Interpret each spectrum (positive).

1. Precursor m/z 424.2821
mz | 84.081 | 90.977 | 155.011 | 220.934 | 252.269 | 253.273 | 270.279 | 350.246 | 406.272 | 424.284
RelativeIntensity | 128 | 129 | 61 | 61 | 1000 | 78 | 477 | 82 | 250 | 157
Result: Level 3: related to LPE O-16:1, with -CH2 (-14.0157 Da). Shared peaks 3, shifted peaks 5. Formula C20H42NO6P, [M+H]+. Reads as one CH2 fewer (demethylated form or lower homolog). The formula is firmer than the structure. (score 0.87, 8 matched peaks). Eluted at 357 s.
Annotated peaks: 424.284 = C20H43NO6P+ precursor; 406.272 = C20H41NO5P+ (H2O lost); 350.246 = C17H37NO4P+ (C3H6O2 lost); 270.279 = C17H36NO+; 252.269 = C17H34N+; 155.011 = C3H8O5P+; 84.081 = C5H10N+

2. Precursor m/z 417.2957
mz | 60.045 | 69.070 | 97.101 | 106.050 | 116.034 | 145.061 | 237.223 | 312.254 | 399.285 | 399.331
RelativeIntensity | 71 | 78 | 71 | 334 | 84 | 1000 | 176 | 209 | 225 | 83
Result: Ion C21H41N2O6+, likely [M+H]+ of C21H40N2O6; structure open. Eluted at 362 s.
Annotated peaks: 399.285 = C21H39N2O5+ (H2O lost); 312.254 = C18H34NO3+; 145.061 = C5H9N2O3+; 116.034 = C4H6NO3+; 106.050 = C3H8NO3+; 97.101 = C7H13+; 69.070 = C5H9+; 60.045 = C2H6NO+
Ranked candidates for C21H40N2O6 [M+H]+: 0.15 CCCCCCCCCCCCCC(O)CC(=O)NCC(=O)NC(CO)C(=O)O (in silico); 0.06 CC(C)CCCCCCCCCCC(O)CC(=O)NCC(=O)NC(CO)C(=O)O (in silico); 0.79 something else

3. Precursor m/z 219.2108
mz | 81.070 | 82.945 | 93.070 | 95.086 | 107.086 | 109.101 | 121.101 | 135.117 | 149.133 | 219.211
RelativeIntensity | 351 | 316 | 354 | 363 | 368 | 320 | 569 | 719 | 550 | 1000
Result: The ion is C16H27+. Eluted at 372 s.
Annotated peaks: 219.211 = C16H27+ precursor; 149.133 = C11H17+ (C5H10 lost); 135.117 = C10H15+ (C6H12 lost); 121.101 = C9H13+ (C7H14 lost); 109.101 = C8H13+; 107.086 = C8H11+; 95.086 = C7H11+; 93.070 = C7H9+; 81.070 = C6H9+

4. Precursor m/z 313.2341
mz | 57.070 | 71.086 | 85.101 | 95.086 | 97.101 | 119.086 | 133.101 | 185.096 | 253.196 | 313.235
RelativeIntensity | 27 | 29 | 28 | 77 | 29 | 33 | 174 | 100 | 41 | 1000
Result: Ion C16H34NaO4+, likely [M+Na]+ of C16H34O4; structure open. This ion alone may not settle the call. Eluted at 378 s.
Annotated peaks: 313.235 = C16H34NaO4+ precursor; 133.101 = C10H13+; 119.086 = C9H11+; 97.101 = C7H13+; 95.086 = C7H11+; 85.101 = C6H13+; 71.086 = C5H11+; 57.070 = C4H9+

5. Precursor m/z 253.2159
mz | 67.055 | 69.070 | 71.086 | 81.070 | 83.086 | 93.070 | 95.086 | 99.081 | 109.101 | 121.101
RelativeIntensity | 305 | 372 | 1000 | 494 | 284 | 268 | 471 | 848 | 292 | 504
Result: The ion is C16H29O2+. Eluted at 383 s.
Annotated peaks: 121.101 = C9H13+; 109.101 = C8H13+; 99.081 = C6H11O+; 95.086 = C7H11+; 93.070 = C7H9+; 83.086 = C6H11+; 81.070 = C6H9+; 71.086 = C5H11+; 69.070 = C5H9+; 67.055 = C5H7+
Ranked candidates for C16H30O3 [M+H-H2O]+: 0.39 11-Oxohexadecanoic acid, CCCCCC(=O)CCCCCCCCCC(=O)O; 0.61 something else

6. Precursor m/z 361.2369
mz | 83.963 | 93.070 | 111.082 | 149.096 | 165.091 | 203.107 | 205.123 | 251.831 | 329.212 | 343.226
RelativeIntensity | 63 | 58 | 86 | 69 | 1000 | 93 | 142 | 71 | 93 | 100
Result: The ion is C22H33O4+. Eluted at 385 s.
Annotated peaks: 329.212 = C21H29O3+ (CH4O lost); 205.123 = C13H17O2+; 203.107 = C13H15O2+; 165.091 = C10H13O2+; 149.096 = C10H13O+; 93.070 = C7H9+

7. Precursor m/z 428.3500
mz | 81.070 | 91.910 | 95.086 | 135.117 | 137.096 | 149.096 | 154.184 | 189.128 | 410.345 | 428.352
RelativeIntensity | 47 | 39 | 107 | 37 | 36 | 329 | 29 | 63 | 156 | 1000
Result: The ion is C28H46NO2+. Eluted at 388 s.
Annotated peaks: 428.352 = C28H46NO2+ precursor; 189.128 = C13H17O+; 149.096 = C10H13O+; 137.096 = C9H13O+; 135.117 = C10H15+; 95.086 = C7H11+; 81.070 = C6H9+
Ranked candidates for C28H42O2 [M+NH4]+: 0.06 beta-Tocotrienol, CC(C)=CCCC(C)=CCCC(C)=CCCC1(C)CCc2c(C)c(O)cc(C)c2O1; 0.04 CC(C)=CCCC(C)=CCCC(C)=CCC1(C)CCc2c(C)c(O)c(C)c(C)c2O1; 0.90 something else

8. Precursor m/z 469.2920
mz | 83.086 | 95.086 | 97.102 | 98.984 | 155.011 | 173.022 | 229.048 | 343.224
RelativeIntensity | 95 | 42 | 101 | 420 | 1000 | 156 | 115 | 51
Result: Lipid LPG O-16:1 (C22H45O8P, [M+H]+); chains and positions are not fixed. Eluted at 398 s.
Annotated peaks: 343.224 = C15H36O6P+; 229.048 = C6H14O7P+; 173.022 = C3H10O6P+; 155.011 = C3H8O5P+; 98.984 = H4O4P+; 97.102 = C7H13+; 95.086 = C7H11+; 83.086 = C6H11+

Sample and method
Organism: Rattus norvegicus
MS platform: Q Exactive
Preparation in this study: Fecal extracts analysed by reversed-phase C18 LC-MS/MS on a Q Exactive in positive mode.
Sample: setting: chronic disruption of rhythms; material: feces; treatment: control diet
Project: ONR Primary - Rat - fecal
